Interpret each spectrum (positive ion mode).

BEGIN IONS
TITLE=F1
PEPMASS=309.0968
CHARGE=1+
69.034 3
81.034 10 C5H5O+
85.029 3
109.029 7 C6H5O2+
119.050 4
147.044 100 C9H7O2+
165.055 6 C9H9O3+
291.087 22 C15H15O6+ (H2O lost)
309.097 2 C15H17O7+ precursor
END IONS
The ion is C15H17O7+. Likely class: Cinnamic acids and derivatives. (p = 1.00). Retention time: 531 s.

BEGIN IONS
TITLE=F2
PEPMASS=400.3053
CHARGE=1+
60.045 59 C2H6NO+
69.071 5 C5H9+
72.032 4
86.060 6 C4H8NO+
95.086 9 C7H11+
128.071 20 C6H10NO2+
135.079 6
146.081 82 C6H12NO3+
167.055 8
217.014 11
217.026 8
237.151 5
280.264 21 C18H34NO+
298.274 24 C18H36NO2+
316.285 9 C18H38NO3+ (C4H4O2 lost)
318.759 5
382.295 9 C22H40NO4+ (H2O lost)
400.306 100 C22H42NO5+ precursor
END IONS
The ion is C22H42NO5+. (p = 0.99). Retention time: 602 s.

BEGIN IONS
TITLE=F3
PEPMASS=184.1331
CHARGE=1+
69.071 23 C5H9+
79.055 11 C6H7+
81.070 25 C6H9+
93.070 25 C7H9+ (C3H9NO2 lost)
97.065 15 C6H9O+ (C4H9NO lost)
97.102 28 C7H13+ (C3H5NO2 lost)
100.076 10 C5H10NO+ (C5H8O lost)
107.086 11 C8H11+ (C2H7NO2 lost)
113.964 17
114.964 11
121.101 72 C9H13+ (CH5NO2 lost)
138.128 56 C9H16N+ (CH2O2 lost)
139.112 49 C9H15O+ (CH3NO lost)
141.984 17
149.096 18 C10H13O+ (H2O + NH3 lost)
156.138 23 C9H18NO+ (CO lost)
166.123 12 C10H16NO+ (H2O lost)
184.133 100 C10H18NO2+ precursor
END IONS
The ion is C10H18NO2+. (p = 1.00). Retention time: 463 s.

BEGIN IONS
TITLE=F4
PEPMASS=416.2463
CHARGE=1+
67.055 25 C5H7+
79.055 18 C6H7+
81.070 45 C6H9+
88.040 32 C3H6NO2+
93.070 29 C7H9+
95.086 54 C7H11+
107.086 44 C8H11+
109.102 24 C8H13+
121.101 49 C9H13+
122.027 19 C3H8NO2S+
133.101 17 C10H13+
135.117 59 C10H15+
147.117 17 C11H15+
149.133 26 C11H17+
251.200 19 C16H27O2+
277.216 100 C18H29O2+
398.235 31
416.247 61 C21H38NO5S+ precursor
END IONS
C21H38NO5S+; most likely C21H37NO5S as [M+H]+. No structure assigned. (p = 0.94). Retention time: 573 s.

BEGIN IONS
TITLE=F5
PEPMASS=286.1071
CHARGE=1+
194.767 1
221.931 1
226.086 1
228.066 1
239.058 1
244.061 1
254.081 1 C15H12NO3+ (CH4O lost)
256.060 27 C14H10NO4+ (C2H6 lost)
258.076 4 C14H12NO4+ (C2H4 lost)
258.113 1
262.894 1
270.076 4 C15H12NO4+ (CH4 lost)
271.084 22 C15H13NO4+•
286.108 100 C16H16NO4+ precursor
END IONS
C16H16NO4+; most likely C16H15NO4 as [M+H]+. No structure assigned. (p = 0.76). Retention time: 588 s.
Chance of each structure for C16H15NO4 [M+H]+: COc1cc2oc(=O)c3c(c2c2nc(C)oc12)CCCC3 (10%); not listed (90%)

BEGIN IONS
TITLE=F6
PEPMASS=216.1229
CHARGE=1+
57.070 4 C4H9+
68.050 4
76.040 5 C2H6NO2+
85.029 9 C4H5O2+
96.045 11 C5H6NO+
114.055 36 C5H8NO2+
126.956 6
133.931 32
142.050 100 C6H8NO3+ (C4H10O lost)
151.941 25
160.060 2
169.951 3
171.149 5
174.956 10
174.977 19
192.967 4
192.977 4
192.987 4
END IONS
C10H18NO4+; most likely C10H17NO4 as [M+H]+. No structure assigned. Likely class: Carboxylic acids and derivatives. (p = 0.94). Retention time: 503 s.

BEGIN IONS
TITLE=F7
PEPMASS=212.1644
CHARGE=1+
67.055 6 C5H7+
69.071 17 C5H9+
81.071 13 C6H9+
83.086 17 C6H11+
88.953 8
93.070 10 C7H9+
97.065 9 C6H9O+
100.076 6 C5H10NO+
107.086 8 C8H11+
111.081 7 C7H11O+
121.101 6 C9H13+ (C3H9NO2 lost)
149.133 43 C11H17+ (CH5NO2 lost)
159.117 7 C12H15+ (2 H2O + NH3 lost)
166.159 60 C11H20N+ (CH2O2 lost)
167.143 16 C11H19O+ (CH3NO lost)
184.170 17 C11H22NO+ (CO lost)
194.154 11 C12H20NO+ (H2O lost)
212.164 100 C12H22NO2+ precursor
END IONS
The ion is C12H22NO2+. (p = 1.00). Retention time: 553 s.

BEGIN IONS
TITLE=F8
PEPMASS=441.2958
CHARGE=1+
83.061 15 C4H7N2+
84.045 39 C4H6NO+
101.071 20 C4H9N2O+
102.055 19 C4H8NO2+
107.086 6 C8H11+
121.102 8 C9H13+
129.066 73 C5H9N2O2+
130.050 100 C5H8NO3+
133.101 8 C10H13+
135.117 12 C10H15+
147.077 86 C5H11N2O3+
147.117 7 C11H15+
217.925 7
241.195 10 C18H25+
259.206 18 C18H27O+
277.217 22 C18H29O2+
405.276 6 C23H37N2O4+ (2 H2O lost)
441.295 7 C23H41N2O6+ precursor
END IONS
C23H41N2O6+; most likely C23H40N2O6 as [M+H]+. No structure assigned. Likely class: Carboxylic acids and derivatives. (p = 0.90). Retention time: 596 s.

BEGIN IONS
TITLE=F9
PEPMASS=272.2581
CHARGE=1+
56.050 4 C3H6N+
57.071 2
67.055 3
69.071 5 C5H9+
71.086 2
81.071 3
83.086 3
93.070 2
95.086 4
97.102 3
128.951 3
158.961 5
207.973 2
224.238 14 C15H30N+ (CH4O2 lost)
230.892 11
236.237 10 C16H30N+ (2 H2O lost)
248.902 6
254.248 100 C16H32NO+ (H2O lost)
END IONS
C16H34NO2+; most likely C16H33NO2 as [M+H]+. No structure assigned. (p = 0.95). Retention time: 558 s.

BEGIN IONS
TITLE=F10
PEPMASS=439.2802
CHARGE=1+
81.071 7 C6H9+
83.061 13 C4H7N2+
84.045 39 C4H6NO+
91.055 11 C7H7+
101.071 15 C4H9N2O+
102.055 15 C4H8NO2+
105.070 8 C8H9+
117.070 10 C9H9+
119.086 11 C9H11+
129.066 63 C5H9N2O2+
130.050 100 C5H8NO3+
131.086 13 C10H11+
133.102 8 C10H13+
145.101 10 C11H13+
147.077 66 C5H11N2O3+
159.117 10 C12H15+
257.190 12 C18H25O+
275.201 8 C18H27O2+
END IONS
The ion is C23H39N2O6+. Likely class: Carboxylic acids and derivatives. (p = 0.96). Retention time: 585 s.

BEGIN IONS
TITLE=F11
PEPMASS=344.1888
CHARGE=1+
67.055 7 C5H7+
76.022 4 C2H6NS+
81.070 8 C6H9+
93.070 7 C7H9+
95.086 9 C7H11+
105.001 5 C3H5O2S+
109.102 5 C8H13+
121.101 8 C9H13+
122.027 25 C3H8NO2S+
177.164 11 C13H21+
205.159 9 C14H21O+
222.185 9 C14H24NO+
240.195 21
244.137 8 C12H22NO2S+
255.141 5
280.173 6 C16H26NOS+ (CH2O2 + H2O lost)
298.184 8 C16H28NO2S+ (CH2O2 lost)
344.189 100 C17H30NO4S+ precursor
END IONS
The ion is C17H30NO4S+. Likely class: Carboxylic acids and derivatives. (p = 0.93). Retention time: 542 s.

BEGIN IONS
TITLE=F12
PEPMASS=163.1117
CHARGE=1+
57.071 3
89.060 5
107.050 100 C7H7O+ (C4H8 lost)
107.086 2
121.957 3
122.019 2
135.081 78 C9H11O+ (C2H4 lost)
139.982 3
140.030 10
163.112 57 C11H15O+ precursor
END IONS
The ion is C11H15O+. (p = 1.00). Retention time: 606 s.

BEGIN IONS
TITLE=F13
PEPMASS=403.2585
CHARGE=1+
83.061 14 C4H7N2+
84.045 27 C4H6NO+
101.071 11 C4H9N2O+
117.070 10
129.066 45 C5H9N2O2+
130.050 100 C5H8NO3+
131.086 15 C10H11+
145.101 19 C11H13+
147.076 70 C5H11N2O3+
157.101 7 C12H13+
159.117 16 C12H15+
173.133 19 C13H17+
239.180 19 C18H23+
257.190 52 C18H25O+
341.270 10
341.772 13
386.233 9 C23H32NO4+ (NH3 lost)
403.259 32 C23H35N2O4+ precursor
END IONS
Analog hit: 3-hydroxylauroyl glutamine | CCCCCCCCCC(O)CC(=O)NC(CCC(N)=O)C(=O)O | [M+H-H2O]+ | delta +76.0313 | +C6H4. (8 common, 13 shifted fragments) That gives C23H35N2O4+. The scaffold is a hypothesis. Retention time: 586 s.

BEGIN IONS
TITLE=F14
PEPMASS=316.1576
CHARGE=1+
91.055 6 C7H7+
93.070 7 C7H9+
97.011 5 C5H5S+
132.012 16 C4H6NO2S+
147.117 9 C11H15+
157.102 6 C12H13+
159.117 7 C12H15+
177.127 9 C12H17O+
191.090 5 C12H15S+
194.154 6 C12H20NO+
209.100 10 C12H17OS+
212.165 8 C12H22NO2+
217.105 5 C14H17S+ (CH9NO4 lost)
227.110 6 C12H19O2S+ (C3H7NO2 lost)
252.141 11
270.152 27 C14H24NO2S+ (CH2O2 lost)
298.147 12 C15H24NO3S+ (H2O lost)
316.158 100 C15H26NO4S+ precursor
END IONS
The ion is C15H26NO4S+. (p = 0.98). Retention time: 520 s.

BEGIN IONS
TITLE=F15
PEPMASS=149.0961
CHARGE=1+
51.973 3
79.007 4
79.055 23 C6H7+ (C4H6O lost)
91.055 20 C7H7+ (C3H6O lost)
93.034 18 C6H5O+ (C4H8 lost)
93.070 54 C7H9+ (C3H4O lost)
95.050 9 C6H7O+ (C4H6 lost)
95.086 12 C7H11+ (C3H2O lost)
105.070 29 C8H9+ (C2H4O lost)
107.050 6 C7H7O+ (C3H6 lost)
107.086 11 C8H11+ (C2H2O lost)
107.985 4
115.103 4
121.065 9 C8H9O+ (C2H4 lost)
121.101 35 C9H13+ (CO lost)
123.081 5 C8H11O+ (C2H2 lost)
131.086 51 C10H11+ (H2O lost)
149.096 100 C10H13O+ precursor
END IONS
The ion is C10H13O+. (p = 1.00). Retention time: 545 s.

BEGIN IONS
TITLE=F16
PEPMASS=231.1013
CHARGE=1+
161.096 4 C11H13O+ (C3H2O2 lost)
170.072 2
175.075 32 C11H11O2+ (C3H4O lost)
175.112 29 C12H15O+ (C2O2 lost)
185.096 16 C13H13O+ (CH2O2 lost)
188.083 38 C12H12O2+•
189.091 11 C12H13O2+ (C2H2O lost)
189.962 3
195.080 3
203.107 100 C13H15O2+ (CO lost)
207.972 5
213.091 24 C14H13O2+ (H2O lost)
231.102 86 C14H15O3+ precursor
END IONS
The ion is C14H15O3+. (p = 1.00). Retention time: 609 s.

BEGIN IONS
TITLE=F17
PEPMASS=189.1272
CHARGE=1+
69.045 3
118.949 5
119.086 7 C9H11+ (C4H6O lost)
119.957 4
121.973 10
133.101 6 C10H13+ (C3H4O lost)
143.085 3 C11H11+ (C2H6O lost)
145.101 10 C11H13+ (C2H4O lost)
147.081 3 C10H11O+ (C3H6 lost)
147.117 12 C11H15+ (C2H2O lost)
148.018 14
156.093 8 C12H12+•
159.117 4 C12H15+ (CH2O lost)
161.059 3
166.029 11
171.117 35 C13H15+ (H2O lost)
174.104 7 C12H14O+•
189.127 100 C13H17O+ precursor
END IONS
The ion is C13H17O+. (p = 0.99). Retention time: 491 s.

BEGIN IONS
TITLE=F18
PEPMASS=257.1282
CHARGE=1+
187.087 4 C11H11N2O+ (C4H6O lost)
192.962 4
197.084 3
200.095 5
201.139 5 C13H17N2+ (C2O2 lost)
205.880 5
212.107 12 C14H14NO+ (CH3NO lost)
214.110 3
214.123 4 C14H16NO+ (HNCO lost)
228.089 18 C13H12N2O2+•
229.098 20 C13H13N2O2+ (C2H4 lost)
229.134 48 C14H17N2O+ (CO lost)
233.876 3
233.900 10
239.118 4 C15H15N2O+ (H2O lost)
240.102 4 C15H14NO2+ (NH3 lost)
242.105 22 C14H14N2O2+•
257.128 100 C15H17N2O2+ precursor
END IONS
The ion is C15H17N2O2+. (p = 1.00). Retention time: 591 s.

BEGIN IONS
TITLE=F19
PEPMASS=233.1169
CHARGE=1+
107.049 4
119.086 4 C9H11+
121.065 4 C8H9O+
145.101 25 C11H13+ (C3H4O3 lost)
147.117 6 C11H15+ (C3H2O3 lost)
159.117 5 C12H15+ (C2H2O3 lost)
163.112 50 C11H15O+ (C3H2O2 lost)
173.096 100 C12H13O+ (C2H4O2 lost)
187.112 22 C13H15O+ (CH2O2 lost)
191.106 5 C12H15O2+ (C2H2O lost)
191.941 5
194.941 15
197.096 3
205.122 6
209.951 6
212.951 6
215.107 23 C14H15O2+ (H2O lost)
233.117 29 C14H17O3+ precursor
END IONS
The ion is C14H17O3+. (p = 1.00). Retention time: 464 s.

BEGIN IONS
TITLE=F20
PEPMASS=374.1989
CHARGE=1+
81.070 9 C6H9+
88.040 6 C3H6NO2+
93.070 10 C7H9+
95.086 9 C7H11+
105.070 13 C8H9+
121.101 6 C9H13+
133.101 8 C10H13+
175.148 7 C13H19+
189.163 8 C14H21+
207.175 11 C14H23O+
234.185 7 C15H24NO+
235.169 20 C15H23O2+
252.196 7
253.180 5 C15H25O3+
310.184 7 C17H28NO2S+ (CH2O2 + H2O lost)
328.194 6
356.189 9
374.200 100 C18H32NO5S+ precursor
END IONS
The ion is C18H32NO5S+. (p = 0.97). Retention time: 491 s.

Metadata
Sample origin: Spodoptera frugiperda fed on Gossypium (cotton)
MS platform: Q Exactive
Preparation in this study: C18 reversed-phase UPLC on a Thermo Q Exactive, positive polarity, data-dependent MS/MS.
Material: larval midgut content
Method: C18 reversed phase UPLC, positive mode, Q Exactive
Project: Massive Cotton pos gutcontent faeces
